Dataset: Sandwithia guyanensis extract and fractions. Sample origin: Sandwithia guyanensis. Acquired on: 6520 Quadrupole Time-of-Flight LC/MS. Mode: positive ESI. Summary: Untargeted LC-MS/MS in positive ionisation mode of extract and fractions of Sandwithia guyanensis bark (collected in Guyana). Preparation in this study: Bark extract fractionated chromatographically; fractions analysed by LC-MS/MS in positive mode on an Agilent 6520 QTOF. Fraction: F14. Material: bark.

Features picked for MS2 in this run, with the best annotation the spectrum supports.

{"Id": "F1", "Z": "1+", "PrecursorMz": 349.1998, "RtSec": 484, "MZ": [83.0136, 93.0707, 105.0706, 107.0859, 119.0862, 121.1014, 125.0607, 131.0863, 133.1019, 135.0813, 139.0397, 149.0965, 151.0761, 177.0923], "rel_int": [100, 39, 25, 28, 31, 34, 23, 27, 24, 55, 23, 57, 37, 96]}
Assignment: Ion C20H29O5+, likely [M+H]+ of C20H28O5; structure open. Estimated probability 0.95.
Peaks: m/z 83.0136 C4H3O2+; m/z 93.0707 C7H9+; m/z 105.0706 C8H9+; m/z 107.0859 C8H11+; m/z 119.0862 C9H11+; m/z 121.1014 C9H13+; m/z 125.0607 C7H9O2+; m/z 131.0863 C10H11+; m/z 133.1019 C10H13+; m/z 135.0813 C9H11O+; m/z 139.0397 C7H7O3+; m/z 149.0965 C10H13O+; m/z 151.0761 C9H11O2+ (loss of C11H18O3)

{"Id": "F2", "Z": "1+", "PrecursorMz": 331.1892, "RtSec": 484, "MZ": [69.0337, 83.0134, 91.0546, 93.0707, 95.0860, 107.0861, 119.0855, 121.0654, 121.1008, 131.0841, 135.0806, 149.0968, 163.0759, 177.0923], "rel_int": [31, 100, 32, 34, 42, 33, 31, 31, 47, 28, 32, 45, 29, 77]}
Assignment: Composition C20H27O4+; not identified further. Estimated probability 0.99.
Peaks: m/z 69.0337 C4H5O+; m/z 83.0134 C4H3O2+; m/z 91.0546 C7H7+; m/z 93.0707 C7H9+; m/z 95.0860 C7H11+; m/z 107.0861 C8H11+; m/z 119.0855 C9H11+; m/z 121.0654 C8H9O+; m/z 121.1008 C9H13+; m/z 135.0806 C9H11O+ (loss of C11H16O3); m/z 149.0968 C10H13O+ (loss of C10H14O3); m/z 163.0759 C10H11O2+ (loss of C10H16O2)

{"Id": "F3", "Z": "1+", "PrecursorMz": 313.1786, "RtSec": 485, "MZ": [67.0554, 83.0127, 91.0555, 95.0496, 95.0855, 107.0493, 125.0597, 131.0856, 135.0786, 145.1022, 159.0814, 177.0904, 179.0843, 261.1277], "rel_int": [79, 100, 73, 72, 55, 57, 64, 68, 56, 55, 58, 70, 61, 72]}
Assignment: Composition C20H25O3+; not identified further. Estimated probability 0.99.
Peaks: m/z 83.0127 C4H3O2+; m/z 95.0496 C6H7O+; m/z 95.0855 C7H11+; m/z 107.0493 C7H7O+; m/z 125.0597 C7H9O2+ (loss of C13H16O); m/z 131.0856 C10H11+ (loss of C10H14O3); m/z 145.1022 C11H13+ (loss of C9H12O3); m/z 159.0814 C11H11O+ (loss of C9H14O2); m/z 177.0904 C11H13O2+ (loss of C9H12O); m/z 261.1277 C19H17O+ (loss of CH8O2)

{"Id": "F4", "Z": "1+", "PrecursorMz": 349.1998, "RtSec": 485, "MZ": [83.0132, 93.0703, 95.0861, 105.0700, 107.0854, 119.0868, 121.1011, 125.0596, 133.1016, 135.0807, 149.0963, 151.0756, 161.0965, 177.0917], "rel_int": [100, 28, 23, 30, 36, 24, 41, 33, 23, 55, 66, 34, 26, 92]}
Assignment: Ion C20H29O5+, likely [M+H]+ of C20H28O5; structure open. Estimated probability 0.95.
Peaks: m/z 83.0132 C4H3O2+; m/z 93.0703 C7H9+; m/z 95.0861 C7H11+; m/z 105.0700 C8H9+; m/z 107.0854 C8H11+; m/z 121.1011 C9H13+; m/z 125.0596 C7H9O2+; m/z 133.1016 C10H13+; m/z 135.0807 C9H11O+; m/z 149.0963 C10H13O+; m/z 151.0756 C9H11O2+ (loss of C11H18O3); m/z 161.0965 C11H13O+ (loss of C9H16O4); m/z 177.0917 C11H13O2+ (loss of C9H16O3)

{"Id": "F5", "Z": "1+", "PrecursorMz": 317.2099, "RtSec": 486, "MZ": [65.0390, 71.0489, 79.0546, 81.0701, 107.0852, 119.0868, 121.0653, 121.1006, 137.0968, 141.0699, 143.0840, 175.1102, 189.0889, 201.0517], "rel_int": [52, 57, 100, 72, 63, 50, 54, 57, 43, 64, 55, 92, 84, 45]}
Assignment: Composition C20H29O3+; not identified further. Estimated probability 0.99.
Peaks: m/z 65.0390 C5H5+; m/z 71.0489 C4H7O+; m/z 79.0546 C6H7+; m/z 81.0701 C6H9+; m/z 107.0852 C8H11+; m/z 121.0653 C8H9O+ (loss of C12H20O2); m/z 121.1006 C9H13+ (loss of C11H16O3); m/z 137.0968 C9H13O+ (loss of C11H16O2); m/z 141.0699 C11H9+ (loss of C9H20O3)

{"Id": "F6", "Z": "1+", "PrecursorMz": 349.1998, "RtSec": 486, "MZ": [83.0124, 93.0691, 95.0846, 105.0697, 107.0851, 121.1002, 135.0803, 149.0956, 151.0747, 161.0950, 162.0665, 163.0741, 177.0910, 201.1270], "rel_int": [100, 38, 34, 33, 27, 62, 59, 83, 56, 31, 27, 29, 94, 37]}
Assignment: Ion C20H29O5+, likely [M+H]+ of C20H28O5; structure open. Estimated probability 0.95.
Peaks: m/z 83.0124 C4H3O2+; m/z 93.0691 C7H9+; m/z 95.0846 C7H11+; m/z 105.0697 C8H9+; m/z 107.0851 C8H11+; m/z 135.0803 C9H11O+; m/z 149.0956 C10H13O+; m/z 151.0747 C9H11O2+ (loss of C11H18O3); m/z 177.0910 C11H13O2+ (loss of C9H16O3); m/z 201.1270 C14H17O+ (loss of C6H12O4)

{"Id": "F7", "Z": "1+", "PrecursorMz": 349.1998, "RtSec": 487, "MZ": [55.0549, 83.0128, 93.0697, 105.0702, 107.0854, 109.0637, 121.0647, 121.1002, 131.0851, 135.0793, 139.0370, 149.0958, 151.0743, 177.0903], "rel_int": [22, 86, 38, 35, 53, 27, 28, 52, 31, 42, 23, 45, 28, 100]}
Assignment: Ion C20H29O5+, likely [M+H]+ of C20H28O5; structure open. Estimated probability 0.93.
Peaks: m/z 55.0549 C4H7+; m/z 83.0128 C4H3O2+; m/z 93.0697 C7H9+; m/z 105.0702 C8H9+; m/z 107.0854 C8H11+; m/z 121.0647 C8H9O+; m/z 131.0851 C10H11+; m/z 149.0958 C10H13O+; m/z 177.0903 C11H13O2+ (loss of C9H16O3)

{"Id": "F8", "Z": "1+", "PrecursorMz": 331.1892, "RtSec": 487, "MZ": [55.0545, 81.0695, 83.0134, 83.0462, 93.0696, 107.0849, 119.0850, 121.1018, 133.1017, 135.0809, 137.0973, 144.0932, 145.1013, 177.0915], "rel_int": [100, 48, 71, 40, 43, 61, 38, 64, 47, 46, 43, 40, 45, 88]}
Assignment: Composition C20H27O4+; not identified further. Estimated probability 0.99.
Peaks: m/z 55.0545 C4H7+; m/z 81.0695 C6H9+; m/z 83.0134 C4H3O2+; m/z 93.0696 C7H9+; m/z 107.0849 C8H11+; m/z 119.0850 C9H11+; m/z 121.1018 C9H13+; m/z 133.1017 C10H13+ (loss of C10H14O4); m/z 135.0809 C9H11O+ (loss of C11H16O3); m/z 144.0932 C11H12+•; m/z 145.1013 C11H13+ (loss of C9H14O4); m/z 177.0915 C11H13O2+ (loss of C9H14O2)

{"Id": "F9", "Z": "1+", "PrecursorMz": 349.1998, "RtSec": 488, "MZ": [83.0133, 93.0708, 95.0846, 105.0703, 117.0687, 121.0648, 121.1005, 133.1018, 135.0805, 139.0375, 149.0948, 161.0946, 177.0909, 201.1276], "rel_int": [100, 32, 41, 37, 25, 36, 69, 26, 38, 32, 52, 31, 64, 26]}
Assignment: Ion C20H29O5+, likely [M+H]+ of C20H28O5; structure open. Estimated probability 0.91.
Peaks: m/z 83.0133 C4H3O2+; m/z 93.0708 C7H9+; m/z 105.0703 C8H9+; m/z 121.0648 C8H9O+; m/z 121.1005 C9H13+; m/z 133.1018 C10H13+; m/z 135.0805 C9H11O+; m/z 177.0909 C11H13O2+ (loss of C9H16O3); m/z 201.1276 C14H17O+ (loss of C6H12O4)

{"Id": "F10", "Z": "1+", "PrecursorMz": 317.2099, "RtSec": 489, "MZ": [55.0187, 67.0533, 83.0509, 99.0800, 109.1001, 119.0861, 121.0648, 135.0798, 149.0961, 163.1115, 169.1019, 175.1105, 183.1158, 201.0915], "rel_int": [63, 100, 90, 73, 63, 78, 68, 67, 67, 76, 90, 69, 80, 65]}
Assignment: Composition C20H29O3+; not identified further. Estimated probability 0.98.
Peaks: m/z 55.0187 C3H3O+; m/z 67.0533 C5H7+; m/z 99.0800 C6H11O+; m/z 119.0861 C9H11+ (loss of C11H18O3); m/z 121.0648 C8H9O+ (loss of C12H20O2); m/z 135.0798 C9H11O+ (loss of C11H18O2); m/z 149.0961 C10H13O+ (loss of C10H16O2); m/z 163.1115 C11H15O+ (loss of C9H14O2); m/z 169.1019 C13H13+ (loss of C7H16O3); m/z 201.0915 C13H13O2+ (loss of C7H16O)
Chance of each structure for C20H28O3 [M+H]+: 5,6-epoxyretinoate, CC(C=CC12OC1(C)CCCC2(C)C)=CC=CC(C)=CC(=O)O (0.23); Spongia-13(16),14-dien-19-oic acid, CC1(C(=O)O)CCCC2(C)C1CCC1(C)c3cocc3CCC12 (0.16); C=CC1(C)CC=C2C(CCC3C(C)(C(=O)O)CCCC23C)C1=O (0.04); not listed (0.57)

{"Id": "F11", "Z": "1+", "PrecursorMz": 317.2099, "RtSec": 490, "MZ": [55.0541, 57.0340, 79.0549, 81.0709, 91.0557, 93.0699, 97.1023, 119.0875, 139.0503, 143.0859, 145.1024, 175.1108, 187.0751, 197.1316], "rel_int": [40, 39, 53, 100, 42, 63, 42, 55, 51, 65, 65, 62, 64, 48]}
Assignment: Composition C20H29O3+; not identified further. Estimated probability 0.99.
Peaks: m/z 55.0541 C4H7+; m/z 57.0340 C3H5O+; m/z 79.0549 C6H7+; m/z 81.0709 C6H9+; m/z 93.0699 C7H9+; m/z 143.0859 C11H11+ (loss of C9H18O3); m/z 187.0751 C12H11O2+ (loss of C8H18O)

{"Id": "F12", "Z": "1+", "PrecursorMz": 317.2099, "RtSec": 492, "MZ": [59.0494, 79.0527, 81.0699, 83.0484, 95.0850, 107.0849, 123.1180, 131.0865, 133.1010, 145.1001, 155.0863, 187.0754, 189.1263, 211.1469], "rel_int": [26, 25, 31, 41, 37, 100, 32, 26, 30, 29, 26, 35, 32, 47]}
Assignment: Composition C20H29O3+; not identified further. Estimated probability 0.99.
Peaks: m/z 59.0494 C3H7O+; m/z 81.0699 C6H9+; m/z 83.0484 C5H7O+; m/z 95.0850 C7H11+; m/z 107.0849 C8H11+; m/z 131.0865 C10H11+ (loss of C10H18O3); m/z 133.1010 C10H13+ (loss of C10H16O3); m/z 155.0863 C12H11+ (loss of C8H18O3); m/z 187.0754 C12H11O2+ (loss of C8H18O)
Chance of each structure for C20H28O3 [M+H]+: 5,6-epoxyretinoate, CC(C=CC12OC1(C)CCCC2(C)C)=CC=CC(C)=CC(=O)O (0.23); not listed (0.77)

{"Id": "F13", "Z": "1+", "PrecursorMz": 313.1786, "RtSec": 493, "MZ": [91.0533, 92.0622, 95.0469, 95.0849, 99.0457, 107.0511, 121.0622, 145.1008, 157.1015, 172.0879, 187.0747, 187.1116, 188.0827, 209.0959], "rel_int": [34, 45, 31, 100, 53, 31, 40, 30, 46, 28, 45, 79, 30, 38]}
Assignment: Composition C20H25O3+; not identified further. Estimated probability 0.98.
Peaks: m/z 91.0533 C7H7+; m/z 92.0622 C7H8+•; m/z 95.0849 C7H11+; m/z 145.1008 C11H13+ (loss of C9H12O3); m/z 157.1015 C12H13+ (loss of C8H12O3); m/z 172.0879 C12H12O+•; m/z 187.0747 C12H11O2+ (loss of C8H14O); m/z 187.1116 C13H15O+ (loss of C7H10O2); m/z 188.0827 C12H12O2+•; m/z 209.0959 C15H13O+ (loss of C5H12O2)

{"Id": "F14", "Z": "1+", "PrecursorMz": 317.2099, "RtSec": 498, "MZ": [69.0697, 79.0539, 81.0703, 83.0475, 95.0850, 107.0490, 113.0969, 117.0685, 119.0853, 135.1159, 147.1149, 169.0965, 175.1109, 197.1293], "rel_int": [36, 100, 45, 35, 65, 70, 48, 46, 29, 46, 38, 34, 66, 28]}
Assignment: Composition C20H29O3+; not identified further. Estimated probability 1.00.
Peaks: m/z 69.0697 C5H9+; m/z 79.0539 C6H7+; m/z 81.0703 C6H9+; m/z 95.0850 C7H11+; m/z 107.0490 C7H7O+; m/z 113.0969 C7H13O+; m/z 119.0853 C9H11+ (loss of C11H18O3); m/z 135.1159 C10H15+ (loss of C10H14O3); m/z 175.1109 C12H15O+ (loss of C8H14O2)

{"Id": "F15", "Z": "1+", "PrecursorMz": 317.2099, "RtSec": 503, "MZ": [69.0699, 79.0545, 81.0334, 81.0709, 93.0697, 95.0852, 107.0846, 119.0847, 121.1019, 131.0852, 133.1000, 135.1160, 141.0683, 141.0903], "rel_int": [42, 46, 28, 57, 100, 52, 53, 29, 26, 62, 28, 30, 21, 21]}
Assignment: Composition C20H29O3+; not identified further. Estimated probability 1.00.
Peaks: m/z 69.0699 C5H9+; m/z 79.0545 C6H7+; m/z 81.0334 C5H5O+; m/z 93.0697 C7H9+; m/z 95.0852 C7H11+; m/z 107.0846 C8H11+; m/z 119.0847 C9H11+ (loss of C11H18O3); m/z 121.1019 C9H13+ (loss of C11H16O3); m/z 131.0852 C10H11+ (loss of C10H18O3); m/z 135.1160 C10H15+ (loss of C10H14O3); m/z 141.0903 C8H13O2+ (loss of C12H16O)

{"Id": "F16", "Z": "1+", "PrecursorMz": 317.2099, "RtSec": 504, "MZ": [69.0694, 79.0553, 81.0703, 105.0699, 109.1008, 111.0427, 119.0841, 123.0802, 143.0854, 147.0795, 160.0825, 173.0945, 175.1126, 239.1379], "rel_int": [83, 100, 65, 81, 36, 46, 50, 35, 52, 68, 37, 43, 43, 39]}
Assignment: Composition C20H29O3+; not identified further. Estimated probability 0.99.
Peaks: m/z 69.0694 C5H9+; m/z 79.0553 C6H7+; m/z 81.0703 C6H9+; m/z 105.0699 C8H9+; m/z 109.1008 C8H13+; m/z 123.0802 C8H11O+ (loss of C12H18O2); m/z 143.0854 C11H11+ (loss of C9H18O3); m/z 147.0795 C10H11O+ (loss of C10H18O2); m/z 175.1126 C12H15O+ (loss of C8H14O2)

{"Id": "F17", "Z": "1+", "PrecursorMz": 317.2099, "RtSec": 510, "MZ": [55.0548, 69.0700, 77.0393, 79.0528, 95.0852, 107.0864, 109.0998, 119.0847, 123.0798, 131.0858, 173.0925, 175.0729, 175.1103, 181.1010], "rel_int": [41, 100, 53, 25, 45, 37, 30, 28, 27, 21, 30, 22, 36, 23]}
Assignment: Composition C20H29O3+; not identified further. Estimated probability 1.00.
Peaks: m/z 55.0548 C4H7+; m/z 69.0700 C5H9+; m/z 77.0393 C6H5+; m/z 95.0852 C7H11+; m/z 107.0864 C8H11+; m/z 119.0847 C9H11+ (loss of C11H18O3); m/z 123.0798 C8H11O+ (loss of C12H18O2); m/z 131.0858 C10H11+ (loss of C10H18O3)
Chance of each structure for C20H28O3 [M+H]+: 5,6-epoxyretinoate, CC(C=CC12OC1(C)CCCC2(C)C)=CC=CC(C)=CC(=O)O (0.23); hydroxyretinoate, CC(C=CC1=C(C)C(O)CCC1(C)C)=CC=CC(C)=CC(=O)O (0.09); not listed (0.68)

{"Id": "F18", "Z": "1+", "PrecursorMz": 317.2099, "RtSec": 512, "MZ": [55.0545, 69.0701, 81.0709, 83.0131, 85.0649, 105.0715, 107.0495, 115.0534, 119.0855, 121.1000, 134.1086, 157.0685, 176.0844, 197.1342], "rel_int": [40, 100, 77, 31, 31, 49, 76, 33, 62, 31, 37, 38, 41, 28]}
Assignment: Composition C20H29O3+; not identified further. Estimated probability 1.00.
Peaks: m/z 55.0545 C4H7+; m/z 69.0701 C5H9+; m/z 81.0709 C6H9+; m/z 83.0131 C4H3O2+; m/z 85.0649 C5H9O+; m/z 107.0495 C7H7O+; m/z 115.0534 C9H7+; m/z 119.0855 C9H11+ (loss of C11H18O3); m/z 134.1086 C10H14+•
Chance of each structure for C20H28O3 [M+H]+: 15-deoxy-PGJ2, CCCCCC=CC=C1C(=O)C=CC1CC=CCCCC(=O)O (0.09); 5,6-epoxyretinoate, CC(C=CC12OC1(C)CCCC2(C)C)=CC=CC(C)=CC(=O)O (0.08); not listed (0.83)

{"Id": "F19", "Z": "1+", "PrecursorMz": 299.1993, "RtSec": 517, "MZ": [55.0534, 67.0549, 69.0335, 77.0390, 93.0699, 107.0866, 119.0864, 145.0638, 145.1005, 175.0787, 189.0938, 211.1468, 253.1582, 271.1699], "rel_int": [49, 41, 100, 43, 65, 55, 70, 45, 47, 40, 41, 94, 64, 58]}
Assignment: Composition C20H27O2+; not identified further. Estimated probability 0.95.
Peaks: m/z 55.0534 C4H7+; m/z 67.0549 C5H7+; m/z 69.0335 C4H5O+; m/z 77.0390 C6H5+; m/z 93.0699 C7H9+; m/z 107.0866 C8H11+ (loss of C12H16O2); m/z 119.0864 C9H11+ (loss of C11H16O2); m/z 145.1005 C11H13+ (loss of C9H14O2); m/z 253.1582 C18H21O+ (loss of C2H6O); m/z 271.1699 C18H23O2+ (loss of C2H4)

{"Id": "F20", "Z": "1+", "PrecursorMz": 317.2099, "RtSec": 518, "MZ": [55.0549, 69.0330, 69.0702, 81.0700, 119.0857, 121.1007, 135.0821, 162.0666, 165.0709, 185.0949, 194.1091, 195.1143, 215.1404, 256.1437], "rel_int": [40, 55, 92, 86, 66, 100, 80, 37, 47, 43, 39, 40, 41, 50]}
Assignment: Ion C20H29O3+, likely [M+H]+ of C20H28O3; structure open. Estimated probability 0.92.
Peaks: m/z 55.0549 C4H7+; m/z 69.0330 C4H5O+; m/z 69.0702 C5H9+; m/z 81.0700 C6H9+; m/z 119.0857 C9H11+ (loss of C11H18O3); m/z 121.1007 C9H13+ (loss of C11H16O3); m/z 162.0666 C10H10O2+•; m/z 165.0709 C13H9+ (loss of C7H20O3)
Chance of each structure for C20H28O3 [M+H]+: 5,6-epoxyretinoate, CC(C=CC12OC1(C)CCCC2(C)C)=CC=CC(C)=CC(=O)O (0.31); hydroxyretinoate, CC(C=CC1=C(C)C(O)CCC1(C)C)=CC=CC(C)=CC(=O)O (0.17); 18-hydroxyretinoate, CC(C=CC1=C(CO)CCCC1(C)C)=CC=CC(C)=CC(=O)O (0.10); C=CC1(C)CC2CCC3C(C)(C(=O)O)CCCC3(C)C2=CC1=O (0.10); not listed (0.32)

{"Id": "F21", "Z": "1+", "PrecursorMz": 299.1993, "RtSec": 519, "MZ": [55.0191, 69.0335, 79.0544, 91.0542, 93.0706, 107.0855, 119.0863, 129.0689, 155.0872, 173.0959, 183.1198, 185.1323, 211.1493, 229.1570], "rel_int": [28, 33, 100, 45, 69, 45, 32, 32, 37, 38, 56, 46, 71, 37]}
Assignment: Composition C20H27O2+; not identified further. Estimated probability 1.00.
Peaks: m/z 69.0335 C4H5O+; m/z 79.0544 C6H7+; m/z 91.0542 C7H7+; m/z 93.0706 C7H9+; m/z 107.0855 C8H11+ (loss of C12H16O2); m/z 119.0863 C9H11+ (loss of C11H16O2); m/z 173.0959 C12H13O+ (loss of C8H14O); m/z 185.1323 C14H17+ (loss of C6H10O2)

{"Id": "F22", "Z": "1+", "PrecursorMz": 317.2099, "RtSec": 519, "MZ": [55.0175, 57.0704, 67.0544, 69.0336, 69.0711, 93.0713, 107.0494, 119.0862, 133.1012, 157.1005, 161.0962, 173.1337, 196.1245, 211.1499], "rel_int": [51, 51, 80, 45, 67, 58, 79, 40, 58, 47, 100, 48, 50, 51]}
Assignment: Ion C20H29O3+, likely [M+H]+ of C20H28O3; structure open. Estimated probability 0.96.
Peaks: m/z 55.0175 C3H3O+; m/z 57.0704 C4H9+; m/z 67.0544 C5H7+; m/z 69.0336 C4H5O+; m/z 107.0494 C7H7O+; m/z 119.0862 C9H11+ (loss of C11H18O3); m/z 133.1012 C10H13+ (loss of C10H16O3); m/z 157.1005 C12H13+ (loss of C8H16O3); m/z 161.0962 C11H13O+ (loss of C9H16O2); m/z 196.1245 C15H16+•
Chance of each structure for C20H28O3 [M+H]+: hydroxyretinoate, CC(C=CC1=C(C)C(O)CCC1(C)C)=CC=CC(C)=CC(=O)O (0.28); 5,6-epoxyretinoate, CC(C=CC12OC1(C)CCCC2(C)C)=CC=CC(C)=CC(=O)O (0.14); 18-hydroxyretinoate, CC(C=CC1=C(CO)CCCC1(C)C)=CC=CC(C)=CC(=O)O (0.14); CC(C=C=C1C(C)(C)CC(O)CC1(C)O)=CC=CC(C)=CC=O (0.11); 16-hydroxyretinoic acid, CC(C=CC1=C(C)CCCC1(C)CO)=CC=CC(C)=CC(=O)O (0.04); not listed (0.29)

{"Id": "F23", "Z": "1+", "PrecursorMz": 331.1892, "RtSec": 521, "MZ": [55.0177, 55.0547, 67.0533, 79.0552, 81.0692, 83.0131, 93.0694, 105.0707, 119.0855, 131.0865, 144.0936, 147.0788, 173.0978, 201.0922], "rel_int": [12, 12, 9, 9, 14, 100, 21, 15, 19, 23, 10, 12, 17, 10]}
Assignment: Composition C20H27O4+; not identified further. Estimated probability 0.99.
Peaks: m/z 55.0177 C3H3O+; m/z 55.0547 C4H7+; m/z 67.0533 C5H7+; m/z 79.0552 C6H7+; m/z 81.0692 C6H9+; m/z 83.0131 C4H3O2+; m/z 93.0694 C7H9+; m/z 105.0707 C8H9+; m/z 119.0855 C9H11+; m/z 131.0865 C10H11+; m/z 144.0936 C11H12+•

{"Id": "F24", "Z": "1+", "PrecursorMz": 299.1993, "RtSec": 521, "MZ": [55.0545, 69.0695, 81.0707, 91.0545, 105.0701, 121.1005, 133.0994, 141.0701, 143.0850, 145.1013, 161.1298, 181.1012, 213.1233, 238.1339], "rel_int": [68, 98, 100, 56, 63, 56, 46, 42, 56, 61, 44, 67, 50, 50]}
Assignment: Composition C20H27O2+; not identified further. Estimated probability 0.90.
Peaks: m/z 55.0545 C4H7+; m/z 69.0695 C5H9+; m/z 81.0707 C6H9+; m/z 91.0545 C7H7+; m/z 105.0701 C8H9+ (loss of C12H18O2); m/z 121.1005 C9H13+ (loss of C11H14O2); m/z 141.0701 C11H9+ (loss of C9H18O2); m/z 143.0850 C11H11+ (loss of C9H16O2); m/z 145.1013 C11H13+ (loss of C9H14O2); m/z 181.1012 C14H13+ (loss of C6H14O2)

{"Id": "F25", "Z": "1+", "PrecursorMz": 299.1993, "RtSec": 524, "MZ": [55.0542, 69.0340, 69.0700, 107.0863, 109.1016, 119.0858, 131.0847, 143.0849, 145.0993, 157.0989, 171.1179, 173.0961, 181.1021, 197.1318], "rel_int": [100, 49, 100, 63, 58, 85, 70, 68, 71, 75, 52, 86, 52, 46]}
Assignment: Composition C20H27O2+; not identified further. Estimated probability 0.98.
Peaks: m/z 55.0542 C4H7+; m/z 69.0340 C4H5O+; m/z 69.0700 C5H9+; m/z 107.0863 C8H11+ (loss of C12H16O2); m/z 109.1016 C8H13+ (loss of C12H14O2); m/z 119.0858 C9H11+ (loss of C11H16O2); m/z 131.0847 C10H11+ (loss of C10H16O2); m/z 143.0849 C11H11+ (loss of C9H16O2); m/z 171.1179 C13H15+ (loss of C7H12O2); m/z 173.0961 C12H13O+ (loss of C8H14O); m/z 181.1021 C14H13+ (loss of C6H14O2); m/z 197.1318 C15H17+ (loss of C5H10O2)

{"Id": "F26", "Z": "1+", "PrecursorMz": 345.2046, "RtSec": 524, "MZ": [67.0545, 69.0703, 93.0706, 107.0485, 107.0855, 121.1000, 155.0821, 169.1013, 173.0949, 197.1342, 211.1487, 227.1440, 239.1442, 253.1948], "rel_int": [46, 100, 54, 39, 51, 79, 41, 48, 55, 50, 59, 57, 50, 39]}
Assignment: Composition C21H29O4+; not identified further. Estimated probability 0.99.
Peaks: m/z 67.0545 C5H7+; m/z 69.0703 C5H9+; m/z 93.0706 C7H9+; m/z 107.0485 C7H7O+; m/z 107.0855 C8H11+; m/z 169.1013 C13H13+ (loss of C8H16O4); m/z 211.1487 C16H19+ (loss of C5H10O4); m/z 227.1440 C16H19O+ (loss of C5H10O3); m/z 239.1442 C17H19O+ (loss of C4H10O3); m/z 253.1948 C19H25+ (loss of C2H4O4)

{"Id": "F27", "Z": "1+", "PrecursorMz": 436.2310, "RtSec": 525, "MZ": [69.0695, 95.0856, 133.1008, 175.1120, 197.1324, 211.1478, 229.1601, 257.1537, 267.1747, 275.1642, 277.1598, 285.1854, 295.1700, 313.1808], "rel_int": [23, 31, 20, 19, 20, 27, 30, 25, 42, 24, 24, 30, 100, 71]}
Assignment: Ion C23H34NO7+, likely [M+NH4]+ of C23H30O7; structure open. Estimated probability 0.91.
Peaks: m/z 69.0695 C5H9+; m/z 95.0856 C7H11+; m/z 133.1008 C10H13+; m/z 175.1120 C12H15O+; m/z 197.1324 C15H17+; m/z 211.1478 C16H19+; m/z 257.1537 C17H21O2+ (loss of C6H13NO5); m/z 267.1747 C19H23O+ (loss of C4H11NO6); m/z 275.1642 C17H23O3+ (loss of C6H11NO4); m/z 277.1598 C20H21O+ (loss of C3H13NO6); m/z 285.1854 C19H25O2+ (loss of C4H9NO5); m/z 295.1700 C20H23O2+ (loss of C3H11NO5); m/z 313.1808 C20H25O3+ (loss of C3H9NO4)

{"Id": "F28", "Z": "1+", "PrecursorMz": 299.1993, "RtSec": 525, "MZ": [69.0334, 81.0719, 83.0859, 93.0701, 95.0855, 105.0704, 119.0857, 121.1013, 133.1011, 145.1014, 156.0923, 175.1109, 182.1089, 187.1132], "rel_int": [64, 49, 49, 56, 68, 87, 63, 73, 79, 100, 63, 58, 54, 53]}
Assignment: Composition C20H27O2+; not identified further. Estimated probability 1.00.
Peaks: m/z 69.0334 C4H5O+; m/z 83.0859 C6H11+; m/z 93.0701 C7H9+; m/z 95.0855 C7H11+; m/z 105.0704 C8H9+ (loss of C12H18O2); m/z 119.0857 C9H11+ (loss of C11H16O2); m/z 121.1013 C9H13+ (loss of C11H14O2); m/z 133.1011 C10H13+ (loss of C10H14O2); m/z 145.1014 C11H13+ (loss of C9H14O2); m/z 175.1109 C12H15O+ (loss of C8H12O); m/z 182.1089 C14H14+•
Chance of each structure: 5,6-epoxyretinoate, CC(C=CC12OC1(C)CCCC2(C)C)=CC=CC(C)=CC(=O)O as [M+H-H2O]+ (0.09); hydroxyretinoate, CC(C=CC1=C(C)C(O)CCC1(C)C)=CC=CC(C)=CC(=O)O as [M+H-H2O]+ (0.06); Norethindrone, C#CC1(O)CCC2C3CCC4=CC(=O)CCC4C3CCC21C as [M+H]+ (0.05); not listed (0.80)

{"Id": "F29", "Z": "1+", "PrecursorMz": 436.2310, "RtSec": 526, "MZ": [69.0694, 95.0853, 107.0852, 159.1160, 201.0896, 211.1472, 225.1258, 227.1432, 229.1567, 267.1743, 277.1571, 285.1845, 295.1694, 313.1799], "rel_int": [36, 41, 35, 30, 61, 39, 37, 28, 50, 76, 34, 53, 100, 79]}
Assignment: Ion C23H34NO7+, likely [M+NH4]+ of C23H30O7; structure open. Estimated probability 0.92.
Peaks: m/z 69.0694 C5H9+; m/z 95.0853 C7H11+; m/z 107.0852 C8H11+; m/z 159.1160 C12H15+; m/z 227.1432 C16H19O+; m/z 267.1743 C19H23O+ (loss of C4H11NO6); m/z 285.1845 C19H25O2+ (loss of C4H9NO5); m/z 295.1694 C20H23O2+ (loss of C3H11NO5); m/z 313.1799 C20H25O3+ (loss of C3H9NO4)

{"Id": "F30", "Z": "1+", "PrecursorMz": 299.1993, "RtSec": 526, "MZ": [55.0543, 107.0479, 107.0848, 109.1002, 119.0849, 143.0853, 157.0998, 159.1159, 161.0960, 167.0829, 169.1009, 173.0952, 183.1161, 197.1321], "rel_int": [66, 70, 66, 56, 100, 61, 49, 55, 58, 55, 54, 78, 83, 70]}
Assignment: Composition C20H27O2+; not identified further. Estimated probability 0.99.
Peaks: m/z 55.0543 C4H7+; m/z 107.0848 C8H11+ (loss of C12H16O2); m/z 119.0849 C9H11+ (loss of C11H16O2); m/z 143.0853 C11H11+ (loss of C9H16O2); m/z 161.0960 C11H13O+ (loss of C9H14O); m/z 169.1009 C13H13+ (loss of C7H14O2); m/z 173.0952 C12H13O+ (loss of C8H14O); m/z 183.1161 C14H15+ (loss of C6H12O2); m/z 197.1321 C15H17+ (loss of C5H10O2)

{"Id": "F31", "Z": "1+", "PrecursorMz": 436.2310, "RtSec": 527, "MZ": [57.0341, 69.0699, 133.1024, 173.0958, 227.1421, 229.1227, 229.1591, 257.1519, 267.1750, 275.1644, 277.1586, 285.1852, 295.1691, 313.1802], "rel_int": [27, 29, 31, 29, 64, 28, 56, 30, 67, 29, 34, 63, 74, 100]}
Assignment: Ion C23H34NO7+, likely [M+NH4]+ of C23H30O7; structure open. Estimated probability 0.91.
Peaks: m/z 57.0341 C3H5O+; m/z 69.0699 C5H9+; m/z 173.0958 C12H13O+; m/z 227.1421 C16H19O+; m/z 229.1227 C15H17O2+; m/z 229.1591 C16H21O+; m/z 267.1750 C19H23O+ (loss of C4H11NO6); m/z 275.1644 C17H23O3+ (loss of C6H11NO4); m/z 277.1586 C20H21O+ (loss of C3H13NO6); m/z 285.1852 C19H25O2+ (loss of C4H9NO5); m/z 295.1691 C20H23O2+ (loss of C3H11NO5); m/z 313.1802 C20H25O3+ (loss of C3H9NO4)

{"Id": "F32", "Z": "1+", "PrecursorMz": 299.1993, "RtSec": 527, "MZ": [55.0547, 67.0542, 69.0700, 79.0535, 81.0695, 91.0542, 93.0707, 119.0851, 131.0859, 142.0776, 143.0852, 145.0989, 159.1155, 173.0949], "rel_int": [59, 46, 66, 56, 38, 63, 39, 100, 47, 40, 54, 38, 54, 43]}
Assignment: Composition C20H27O2+; not identified further. Estimated probability 1.00.
Peaks: m/z 55.0547 C4H7+; m/z 67.0542 C5H7+; m/z 69.0700 C5H9+; m/z 79.0535 C6H7+; m/z 81.0695 C6H9+; m/z 91.0542 C7H7+; m/z 93.0707 C7H9+; m/z 119.0851 C9H11+ (loss of C11H16O2); m/z 131.0859 C10H11+ (loss of C10H16O2); m/z 142.0776 C11H10+•; m/z 143.0852 C11H11+ (loss of C9H16O2)
Chance of each structure for C20H26O2 [M+H]+: Norethindrone, C#CC1(O)CCC2C3CCC4=CC(=O)CCC4C3CCC21C (0.12); not listed (0.88)

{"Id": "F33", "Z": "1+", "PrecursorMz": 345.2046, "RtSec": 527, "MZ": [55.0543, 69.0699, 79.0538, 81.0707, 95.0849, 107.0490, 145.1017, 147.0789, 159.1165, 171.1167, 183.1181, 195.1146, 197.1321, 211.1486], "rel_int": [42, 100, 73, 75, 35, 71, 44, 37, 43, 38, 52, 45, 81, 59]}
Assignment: Composition C21H29O4+; not identified further. Estimated probability 0.99.
Peaks: m/z 55.0543 C4H7+; m/z 69.0699 C5H9+; m/z 79.0538 C6H7+; m/z 81.0707 C6H9+; m/z 95.0849 C7H11+; m/z 107.0490 C7H7O+; m/z 145.1017 C11H13+; m/z 159.1165 C12H15+ (loss of C9H14O4); m/z 171.1167 C13H15+ (loss of C8H14O4); m/z 197.1321 C15H17+ (loss of C6H12O4); m/z 211.1486 C16H19+ (loss of C5H10O4)
